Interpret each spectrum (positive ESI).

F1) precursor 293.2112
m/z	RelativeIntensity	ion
83.0857	0.16	C6H11+
95.0491	0.79	C6H7O+ (C12H22O2 lost)
107.0856	0.14	C8H11+ (C10H18O3 lost)
123.0806	0.13	C8H11O+ (C10H18O2 lost)
145.1013	0.15	C11H13+ (C7H16O3 lost)
149.0959	0.29	C10H13O+ (C8H16O2 lost)
151.1117	0.53	C10H15O+ (C8H14O2 lost)
163.1113	0.35	C11H15O+ (C7H14O2 lost)
177.1274	0.13	C12H17O+ (C6H12O2 lost)
223.1323	0.23	C13H19O3+ (C5H10 lost)
229.0747	0.69
247.0845	0.48
275.2015	0.27	C18H27O2+ (H2O lost)
293.2111	1.00	C18H29O3+ (precursor)
Result: Ion formula C18H29O3+; adduct and structure open. (p = 1.00). Retention time: 253 s.

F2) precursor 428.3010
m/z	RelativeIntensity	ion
60.0446	0.07	C2H6NO+
70.0652	0.11	C4H8N+
86.0965	0.21	C5H12N+
136.0616	0.07
154.1276	0.05
227.1253	0.05
231.2531	0.06
259.2055	0.26
263.8403	0.05
276.2322	0.29	C18H30NO+ (C5H12O5 lost)
277.2163	0.18	C18H29O2+ (C5H13NO4 lost)
318.2431	0.11	C20H32NO2+ (C3H10O4 lost)
368.2795	1.00	C21H38NO4+ (C2H4O2 lost)
410.2891	0.35	C23H40NO5+ (H2O lost)
Result: Ion formula probably C23H42NO6+. (p = 0.66). Retention time: 255 s.

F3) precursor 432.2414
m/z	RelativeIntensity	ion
70.0654	0.06	C4H8N+
86.0966	0.20	C5H12N+
97.1013	0.07	C7H13+
100.1121	0.09	C6H14N+
125.0962	0.16	C8H13O+
158.1002	0.06	C8H16NS+
187.0786	0.40	C9H15O2S+
189.1120	0.14	C9H17O4+
204.1052	1.00	C9H18NO2S+
211.1338	0.06	C12H19O3+
228.1048	0.22	C11H18NO2S+
244.1367	0.41	C12H22NO2S+ (C9H16O4 lost)
293.2107	0.18	C18H29O3+ (C3H9NO3S lost)
414.2319	0.25	C21H36NO5S+ (H2O lost)
Result: Ion C21H38NO6S+, likely [M+H]+ of C21H37NO6S; structure open. (p = 0.92). Retention time: 260 s.

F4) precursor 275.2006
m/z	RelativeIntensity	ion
81.0699	0.04	C6H9+ (C12H18O2 lost)
91.0543	0.07	C7H7+ (C11H20O2 lost)
105.0698	0.12	C8H9+ (C10H18O2 lost)
119.0852	0.15	C9H11+ (C9H16O2 lost)
133.1013	0.18	C10H13+ (C8H14O2 lost)
147.1173	0.23	C11H15+ (C7H12O2 lost)
149.0962	0.03	C10H13O+ (C8H14O lost)
159.1169	0.06	C12H15+ (C6H12O2 lost)
161.1325	0.08	C12H17+ (C6H10O2 lost)
210.9521	0.06
226.8936	0.09
229.9277	0.07
257.1891	0.04	C18H25O+ (H2O lost)
275.2005	1.00	C18H27O2+ (precursor)
Result: Ion formula C18H27O2+; adduct and structure open. (p = 1.00). Retention time: 265 s.

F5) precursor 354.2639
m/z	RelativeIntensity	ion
60.0447	0.05	C2H6NO+
71.0856	0.09	C5H11+
81.0699	0.04	C6H9+
93.0699	0.06	C7H9+
99.0804	0.11	C6H11O+
121.1011	0.04
138.1277	0.04	C9H16N+
161.1328	0.04	C12H17+ (C8H19NO4 lost)
259.2054	0.07	C18H27O+ (C2H9NO3 lost)
276.2317	0.18	C18H30NO+ (C2H6O3 lost)
277.2156	0.18	C18H29O2+ (C2H7NO2 lost)
294.2426	1.00	C18H32NO2+ (C2H4O2 lost)
336.2533	0.04	C20H34NO3+ (H2O lost)
354.2623	0.07	C20H36NO4+ (precursor)
Result: Ion formula C20H36NO4+; adduct and structure open. (p = 1.00). Retention time: 266 s.

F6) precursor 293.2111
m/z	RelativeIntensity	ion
81.0699	0.11	C6H9+
83.0856	0.09	C6H11+
95.0492	0.28	C6H7O+ (C12H22O2 lost)
95.0857	0.11	C7H11+ (C11H18O3 lost)
107.0856	0.10	C8H11+ (C10H18O3 lost)
149.0962	0.14	C10H13O+ (C8H16O2 lost)
151.1120	0.29	C10H15O+ (C8H14O2 lost)
163.1116	0.16	C11H15O+ (C7H14O2 lost)
165.1271	0.10	C11H17O+ (C7H12O2 lost)
223.1331	0.18	C13H19O3+ (C5H10 lost)
229.0746	0.13
247.0860	0.12
275.1997	0.20	C18H27O2+ (H2O lost)
293.2112	1.00	C18H29O3+ (precursor)
Result: Level 4: C18H29O3+. Retention time: 267 s.

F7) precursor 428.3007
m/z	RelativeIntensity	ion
70.0652	0.08	C4H8N+
72.0809	0.06	C4H10N+
81.0700	0.06	C6H9+
86.0962	0.10	C5H12N+
140.1429	0.08	C9H18N+
154.1595	0.08	C10H20N+
177.1273	0.11	C12H17O+
242.2059	0.06
259.2047	0.22
276.2319	0.40	C18H30NO+ (C5H12O5 lost)
318.2428	0.19	C20H32NO2+ (C3H10O4 lost)
368.2789	1.00	C21H38NO4+ (C2H4O2 lost)
369.2788	0.07
410.2886	0.20
Result: Ion formula probably C23H42NO6+. (p = 0.66). Retention time: 269 s.

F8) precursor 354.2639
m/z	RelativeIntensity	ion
60.0447	0.04
71.0856	0.06	C5H11+
93.0699	0.04
99.0804	0.06	C6H11O+
135.1165	0.04
161.1329	0.03
210.1490	0.04
259.2059	0.07	C18H27O+ (C2H9NO3 lost)
267.9283	0.03
276.2325	0.18	C18H30NO+ (C2H6O3 lost)
277.2159	0.15	C18H29O2+ (C2H7NO2 lost)
294.2428	1.00	C18H32NO2+ (C2H4O2 lost)
295.2461	0.04
354.2633	0.06	C20H36NO4+ (precursor)
Result: Ion formula C20H36NO4+; adduct and structure open. (p = 1.00). Retention time: 272 s.

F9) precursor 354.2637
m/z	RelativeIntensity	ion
81.0699	0.04	C6H9+
93.0700	0.05	C7H9+
99.0804	0.04	C6H11O+
107.0853	0.05	C8H11+
109.1012	0.05	C8H13+
125.0962	0.04	C8H13O+
149.1325	0.04
259.2055	0.05	C18H27O+ (C2H9NO3 lost)
276.2321	0.16	C18H30NO+ (C2H6O3 lost)
277.2159	0.15	C18H29O2+ (C2H7NO2 lost)
294.2427	1.00	C18H32NO2+ (C2H4O2 lost)
295.2498	0.05
308.9006	0.04
354.2610	0.06	C20H36NO4+ (precursor)
Result: Ion formula C20H36NO4+; adduct and structure open. (p = 1.00). Retention time: 279 s.

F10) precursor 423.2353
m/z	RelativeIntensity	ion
135.1169	0.01
188.8228	0.01
299.1472	0.11	C13H24NaO6+ (C8H12O lost)
335.1828	0.50	C17H28NaO5+ (C4H8O2 lost)
336.1880	0.02
405.2258	0.02
418.4292	0.01
423.2346	1.00	C21H36NaO7+ (precursor)
Result: Ion formula C21H36NaO7+; adduct and structure open. (p = 0.93). Retention time: 283 s.

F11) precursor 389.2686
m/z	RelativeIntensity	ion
86.0964	0.20
95.0856	0.15	C7H11+
137.0961	0.15	C9H13O+
211.1483	0.25	C16H19+ (C8H18O4 lost)
212.1108	0.21
225.1642	0.18	C17H21+ (C7H16O4 lost)
229.1589	0.16	C16H21O+ (C8H16O3 lost)
230.1210	0.28
247.1687	0.28	C16H23O2+ (C8H14O2 lost)
255.2108	0.17	C19H27+ (C5H10O4 lost)
317.2246	0.17
335.2372	0.36	C24H31O+ (3 H2O lost)
353.2474	1.00	C24H33O2+ (2 H2O lost)
371.2577	0.53	C24H35O3+ (H2O lost)
Result: Formula only (level 4): ion C24H37O4+; adduct uncertain. Retention time: 284 s.

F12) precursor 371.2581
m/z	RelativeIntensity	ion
93.0698	0.07
95.0856	0.09	C7H11+
107.0857	0.08	C8H11+
147.1167	0.07	C11H15+
155.0707	0.08
159.1168	0.11	C12H15+
171.1166	0.07	C13H15+
173.1326	0.06	C13H17+ (C11H18O3 lost)
199.1480	0.08	C15H19+ (C9H16O3 lost)
213.1640	0.13	C16H21+ (C8H14O3 lost)
227.1790	0.09	C17H23+ (C7H12O3 lost)
261.1490	0.10	C16H21O3+ (C8H14 lost)
353.2477	0.14	C24H33O2+ (H2O lost)
371.2580	1.00	C24H35O3+ (precursor)
Result: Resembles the [M+H-2H2O]+ spectrum of 12-Ketolithocholic acid (CC(CCC(=O)O)C1CCC2C3CCC4CC(O)CCC4(C)C3CC(=O)C12C, m/z 355.2632); the precursor differs by +O. That gives C24H35O3+. The link is tentative. Possibly an in-source product of F11. Retention time: 286 s.

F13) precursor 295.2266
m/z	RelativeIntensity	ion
67.0544	0.52	C5H7+
81.0699	0.51	C6H9+
83.0855	0.39	C6H11+
93.0700	0.41	C7H9+
95.0855	0.53	C7H11+
99.0802	0.39	C6H11O+ (C12H20O2 lost)
107.0854	0.40	C8H11+ (C10H20O3 lost)
109.1012	0.43	C8H13+ (C10H18O3 lost)
111.0804	0.41	C7H11O+ (C11H20O2 lost)
121.1012	0.50	C9H13+ (C9H18O3 lost)
137.0961	0.42	C9H13O+ (C9H18O2 lost)
151.1116	0.51	C10H15O+ (C8H16O2 lost)
277.2161	1.00	C18H29O2+ (H2O lost)
295.2265	0.39	C18H31O3+ (precursor)
Result: Ion formula C18H31O3+; adduct and structure open. (p = 1.00). Retention time: 298 s.

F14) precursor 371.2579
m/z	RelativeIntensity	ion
101.0597	0.14	C5H9O2+
107.0855	0.11	C8H11+
109.1012	0.11	C8H13+
147.1169	0.15	C11H15+
159.1172	0.19	C12H15+
161.1326	0.12	C12H17+
173.1326	0.14	C13H17+ (C11H18O3 lost)
213.1637	0.16	C16H21+ (C8H14O3 lost)
253.1949	0.49	C19H25+ (C5H10O3 lost)
255.2105	0.92	C19H27+ (C5H8O3 lost)
283.2416	0.18	C21H31+ (C3H4O3 lost)
353.2474	1.00	C24H33O2+ (H2O lost)
354.2505	0.15
371.2569	0.69	C24H35O3+ (precursor)
Result: Ion formula C24H35O3+; adduct and structure open. Class: Steroids and steroid derivatives. (p = 1.00). Retention time: 299 s.

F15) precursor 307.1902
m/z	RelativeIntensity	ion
95.0857	0.04	C7H11+
119.0859	0.04	C9H11+ (C9H16O4 lost)
125.0964	0.04
135.0804	0.05	C9H11O+ (C9H16O3 lost)
163.0755	0.05	C10H11O2+ (C8H16O2 lost)
202.8949	0.05
220.9061	0.36
224.1241	0.05
238.9175	0.04
243.0908	0.10
271.1672	0.05
289.1796	1.00	C18H25O3+ (H2O lost)
290.1812	0.04
307.1893	0.55	C18H27O4+ (precursor)
Result: Ion formula C18H27O4+; adduct and structure open. (p = 0.98). Retention time: 299 s.

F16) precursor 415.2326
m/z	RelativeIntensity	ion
55.0545	0.10	C4H7+
67.0544	0.07	C5H7+
69.0335	0.05	C4H5O+
79.0542	0.04	C6H7+
81.0698	0.03
83.0855	0.17	C6H11+
97.1012	0.56	C7H13+
107.0857	0.12	C8H11+
125.0961	1.00	C8H13O+
135.0802	0.08	C9H11O+
153.0907	0.07	C9H13O2+
171.1024	0.09	C9H15O3+
189.1121	0.48	C9H17O4+
227.1276	0.16	C12H19O4+ (C9H16O4 lost)
Result: Ion formula C21H35O8+; adduct and structure open. (p = 0.94). Retention time: 300 s.

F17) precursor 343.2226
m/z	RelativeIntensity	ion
240.2315	0.09	C15H30NO+ (C2HNO4 lost)
241.1545	0.27	C12H21N2O3+ (C5H10O2 lost)
255.1707	0.08	C13H23N2O3+ (C4H8O2 lost)
298.1193	0.03
311.1962	1.00	C16H27N2O4+ (CH4O lost)
325.2106	0.12
343.2249	0.13	C17H31N2O5+ (precursor)
Result: Ion formula probably C17H31N2O5+. (p = 0.79). Retention time: 303 s.

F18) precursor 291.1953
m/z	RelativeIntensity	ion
57.0339	0.19	C3H5O+
67.0544	0.17	C5H7+
81.0699	0.29	C6H9+
93.0698	0.18	C7H9+ (C11H18O3 lost)
95.0492	0.23	C6H7O+ (C12H20O2 lost)
109.0648	0.73	C7H9O+ (C11H18O2 lost)
131.0859	0.18	C10H11+ (C8H16O3 lost)
135.0805	1.00	C9H11O+ (C9H16O2 lost)
145.1012	0.25	C11H13+ (C7H14O3 lost)
149.0967	0.22	C10H13O+ (C8H14O2 lost)
161.0958	0.18	C11H13O+ (C7H14O2 lost)
217.1583	0.19	C15H21O+ (C3H6O2 lost)
273.1838	0.32
291.1957	0.40	C18H27O3+ (precursor)
Result: Ion formula C18H27O3+; adduct and structure open. (p = 1.00). Retention time: 308 s.

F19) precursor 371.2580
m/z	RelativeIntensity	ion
95.0854	0.04	C7H11+
101.0598	0.09
145.1013	0.05	C11H13+
157.1008	0.04	C12H13+
159.1170	0.05	C12H15+
197.1323	0.06	C15H17+ (C9H18O3 lost)
225.1634	0.04	C17H21+ (C7H14O3 lost)
253.1961	0.07
259.1687	0.08	C17H23O2+ (C7H12O lost)
299.1997	0.08	C20H27O2+ (C4H8O lost)
335.2367	0.08	C24H31O+ (2 H2O lost)
353.2473	1.00	C24H33O2+ (H2O lost)
354.2509	0.12
371.2579	0.63	C24H35O3+ (precursor)
Result: Level 3: related to the [M+H-2H2O]+ ion of Cygnocholic acid, CC(CCC(=O)O)C1CC(O)C2C3C(O)CC4CC(O)CCC4(C)C3CCC12C, with -H2 (-2.0157 Da). Ion formula C24H35O3+. The scaffold is a hypothesis. Retention time: 308 s.

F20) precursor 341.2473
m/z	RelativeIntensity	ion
107.0855	0.09	C8H11+
133.1015	0.08	C10H13+
159.1167	0.12	C12H15+ (C11H18O2 lost)
161.1326	0.08	C12H17+ (C11H16O2 lost)
171.1168	0.13	C13H15+ (C10H18O2 lost)
199.1478	0.08	C15H19+ (C8H14O2 lost)
213.1270	0.08	C15H17O+ (C8H16O lost)
213.1634	0.15	C16H21+ (C7H12O2 lost)
231.1385	0.11	C15H19O2+ (C8H14 lost)
259.1697	0.07	C17H23O2+ (C6H10 lost)
276.9539	0.08
281.2270	0.16	C21H29+ (C2H4O2 lost)
323.2376	0.08	C23H31O+ (H2O lost)
341.2474	1.00	C23H33O2+ (precursor)
Result: Ion C23H33O2+, likely [M+H-2H2O]+ of C23H36O4; structure open. Class: Steroids and steroid derivatives. (p = 0.91). Retention time: 309 s.
Candidates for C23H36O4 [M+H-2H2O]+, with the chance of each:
  CC(CC(=O)O)C1CCC2C3C=CC4CC(O)CCC4(C)C3CC(O)C12C, p=8%
  CC(CC(=O)O)C1C=CC2C3C(O)CC4CC(O)CCC4(C)C3CCC12C (in silico), p=5%
  not listed, p=87%

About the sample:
Source given for the study: Mammalia
MS platform: Q Exactive
Study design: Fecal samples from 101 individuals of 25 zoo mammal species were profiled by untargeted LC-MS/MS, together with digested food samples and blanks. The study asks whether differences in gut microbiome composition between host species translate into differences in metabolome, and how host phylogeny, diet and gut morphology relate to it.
Extract: 50% methanol
Material: in vitro digested food
Method: LC-MS/MS, Q Exactive, DDA
Dataset: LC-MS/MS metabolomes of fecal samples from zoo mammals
